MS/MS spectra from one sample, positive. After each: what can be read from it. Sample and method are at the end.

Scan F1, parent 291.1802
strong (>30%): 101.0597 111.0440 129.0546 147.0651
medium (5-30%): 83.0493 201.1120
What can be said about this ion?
Ion C14H27O6+, likely [M+H]+ of C14H26O6; structure open. Class: Fatty Acyls. Estimated probability 0.99. Retention time: 345 s.
Assigned peaks: 83.0493 = C5H7O+; 101.0597 = C5H9O2+; 111.0440 = C6H7O2+; 147.0651 = C6H11O4+; 201.1120 = C10H17O4+ (C4H10O2 lost)

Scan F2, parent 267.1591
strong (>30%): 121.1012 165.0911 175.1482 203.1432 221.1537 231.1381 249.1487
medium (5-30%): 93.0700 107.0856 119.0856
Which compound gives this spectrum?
Composition C15H23O4+; not identified further. Estimated probability 1.00. Retention time: 346 s.
Assigned peaks: 93.0700 = C7H9+; 107.0856 = C8H11+; 119.0856 = C9H11+; 121.1012 = C9H13+; 165.0911 = C10H13O2+; 175.1482 = C13H19+ (C2H4O4 lost); 203.1432 = C14H19O+ (CH2O2 + H2O lost); 221.1537 = C14H21O2+ (CH2O2 lost); 231.1381 = C15H19O2+ (2 H2O lost); 249.1487 = C15H21O3+ (H2O lost)

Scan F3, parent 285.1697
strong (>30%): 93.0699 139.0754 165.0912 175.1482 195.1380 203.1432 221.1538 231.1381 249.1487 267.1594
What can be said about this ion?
Composition C15H25O5+; not identified further. Estimated probability 1.00. Retention time: 350 s.
Assigned peaks: 93.0699 = C7H9+; 139.0754 = C8H11O2+; 165.0912 = C10H13O2+; 175.1482 = C13H19+; 195.1380 = C12H19O2+ (C3H6O3 lost); 203.1432 = C14H19O+ (CH6O4 lost); 221.1538 = C14H21O2+ (CH2O2 + H2O lost); 231.1381 = C15H19O2+ (3 H2O lost); 249.1487 = C15H21O3+ (2 H2O lost); 267.1594 = C15H23O4+ (H2O lost)

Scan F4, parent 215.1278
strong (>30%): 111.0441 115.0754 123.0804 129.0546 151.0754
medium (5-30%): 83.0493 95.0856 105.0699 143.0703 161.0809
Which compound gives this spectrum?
Composition C11H19O4+; not identified further. Estimated probability 0.99. Retention time: 343 s.
Assigned peaks: 83.0493 = C5H7O+; 95.0856 = C7H11+; 105.0699 = C8H9+; 111.0441 = C6H7O2+; 115.0754 = C6H11O2+; 123.0804 = C8H11O+ (C3H8O3 lost); 143.0703 = C7H11O3+ (C4H8O lost); 151.0754 = C9H11O2+ (C2H8O2 lost); 161.0809 = C7H13O4+ (C4H6 lost)

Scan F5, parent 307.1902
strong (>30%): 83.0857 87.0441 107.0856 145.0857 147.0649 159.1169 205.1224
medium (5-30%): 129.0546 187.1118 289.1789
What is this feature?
Composition C18H27O4+; not identified further. Estimated probability 1.00. Retention time: 347 s.
Assigned peaks: 83.0857 = C6H11+; 87.0441 = C4H7O2+; 107.0856 = C8H11+; 145.0857 = C7H13O3+; 147.0649 = C6H11O4+; 159.1169 = C12H15+; 187.1118 = C13H15O+; 205.1224 = C13H17O2+

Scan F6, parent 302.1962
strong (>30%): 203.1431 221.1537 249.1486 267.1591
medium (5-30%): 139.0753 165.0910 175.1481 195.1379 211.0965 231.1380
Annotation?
Ion C15H28NO5+, likely [M+NH4]+ of C15H24O5; structure open. Estimated probability 1.00. Retention time: 346 s.
Assigned peaks: 139.0753 = C8H11O2+; 165.0910 = C10H13O2+; 175.1481 = C13H19+; 195.1379 = C12H19O2+; 203.1431 = C14H19O+ (CH9NO4 lost); 221.1537 = C14H21O2+ (CH7NO3 lost); 231.1380 = C15H19O2+ (H9NO3 lost); 249.1486 = C15H21O3+ (2 H2O + NH3 lost); 267.1591 = C15H23O4+ (H2O + NH3 lost)

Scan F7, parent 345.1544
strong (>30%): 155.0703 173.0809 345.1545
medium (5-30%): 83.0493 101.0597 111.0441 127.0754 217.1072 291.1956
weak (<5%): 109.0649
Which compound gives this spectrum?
Composition C16H25O8+; not identified further. Estimated probability 0.99. Retention time: 344 s.
Assigned peaks: 83.0493 = C5H7O+; 101.0597 = C5H9O2+; 109.0649 = C7H9O+; 111.0441 = C6H7O2+; 127.0754 = C7H11O2+; 155.0703 = C8H11O3+; 173.0809 = C8H13O4+; 217.1072 = C10H17O5+; 345.1545 = C16H25O8+ (precursor)

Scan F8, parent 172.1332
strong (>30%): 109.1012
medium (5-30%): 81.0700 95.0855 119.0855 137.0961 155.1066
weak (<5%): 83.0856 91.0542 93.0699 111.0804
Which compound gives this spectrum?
Ion C9H18NO2+, likely [M+NH4]+ of C9H14O2; structure open. Estimated probability 0.83. Retention time: 351 s.
Assigned peaks: 81.0700 = C6H9+ (C3H9NO2 lost); 83.0856 = C6H11+ (C3H7NO2 lost); 95.0855 = C7H11+ (C2H7NO2 lost); 109.1012 = C8H13+ (CH5NO2 lost); 111.0804 = C7H11O+ (C2H7NO lost); 119.0855 = C9H11+ (2 H2O + NH3 lost); 137.0961 = C9H13O+ (H2O + NH3 lost); 155.1066 = C9H15O2+ (NH3 lost)

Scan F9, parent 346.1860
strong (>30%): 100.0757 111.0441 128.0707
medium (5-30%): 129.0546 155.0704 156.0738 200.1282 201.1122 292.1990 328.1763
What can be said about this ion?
Composition C16H28NO7+; not identified further. Estimated probability 1.00. Retention time: 346 s.
Assigned peaks: 100.0757 = C5H10NO+; 111.0441 = C6H7O2+; 128.0707 = C6H10NO2+; 155.0704 = C8H11O3+; 200.1282 = C10H18NO3+; 201.1122 = C10H17O4+; 328.1763 = C16H26NO6+ (H2O lost)

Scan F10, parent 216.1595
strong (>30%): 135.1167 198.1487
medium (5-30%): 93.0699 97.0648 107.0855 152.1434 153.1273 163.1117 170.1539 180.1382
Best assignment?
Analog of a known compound (CCCC(C)CC(CN)CC(=O)O); mass difference +27.9949, +CO. 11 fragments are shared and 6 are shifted. Likely C11H21NO3, observed as [M+H]+. The scaffold is a hypothesis. Retention time: 350 s.
Assigned peaks: 93.0699 = C7H9+; 97.0648 = C6H9O+; 107.0855 = C8H11+; 135.1167 = C10H15+ (CH7NO3 lost); 152.1434 = C10H18N+ (CH2O2 + H2O lost); 153.1273 = C10H17O+ (CH5NO2 lost); 163.1117 = C11H15O+ (2 H2O + NH3 lost); 170.1539 = C10H20NO+ (CH2O2 lost); 180.1382 = C11H18NO+ (2 H2O lost); 198.1487 = C11H20NO2+ (H2O lost)

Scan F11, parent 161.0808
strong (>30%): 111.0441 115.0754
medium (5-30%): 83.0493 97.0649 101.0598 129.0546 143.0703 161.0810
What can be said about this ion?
Composition C7H13O4+; not identified further. Possibly formed in the source. Estimated probability 1.00. Retention time: 347 s.
Assigned peaks: 83.0493 = C5H7O+ (C2H6O3 lost); 97.0649 = C6H9O+ (CH2O2 + H2O lost); 101.0598 = C5H9O2+ (C2H4O2 lost); 111.0441 = C6H7O2+ (CH6O2 lost); 115.0754 = C6H11O2+ (CH2O2 lost); 143.0703 = C7H11O3+ (H2O lost); 161.0810 = C7H13O4+ (precursor)

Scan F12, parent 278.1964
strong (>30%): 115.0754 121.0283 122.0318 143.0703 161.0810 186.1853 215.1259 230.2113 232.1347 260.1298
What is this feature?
Composition C13H28NO5+; not identified further. Estimated probability 0.91. Retention time: 348 s.
Assigned peaks: 115.0754 = C6H11O2+; 121.0283 = C7H5O2+; 143.0703 = C7H11O3+; 161.0810 = C7H13O4+; 186.1853 = C11H24NO+ (C2H4O4 lost)

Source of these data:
Source given for the study: environmental samples
Mass spectrometer: Q Exactive
Study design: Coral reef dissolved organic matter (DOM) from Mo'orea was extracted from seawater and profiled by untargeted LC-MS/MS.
Method: Q Exactive LC-MS/MS, PPL extract
Setting: coral reef, Mo'orea
Material: seawater DOM (PPL extract)
Data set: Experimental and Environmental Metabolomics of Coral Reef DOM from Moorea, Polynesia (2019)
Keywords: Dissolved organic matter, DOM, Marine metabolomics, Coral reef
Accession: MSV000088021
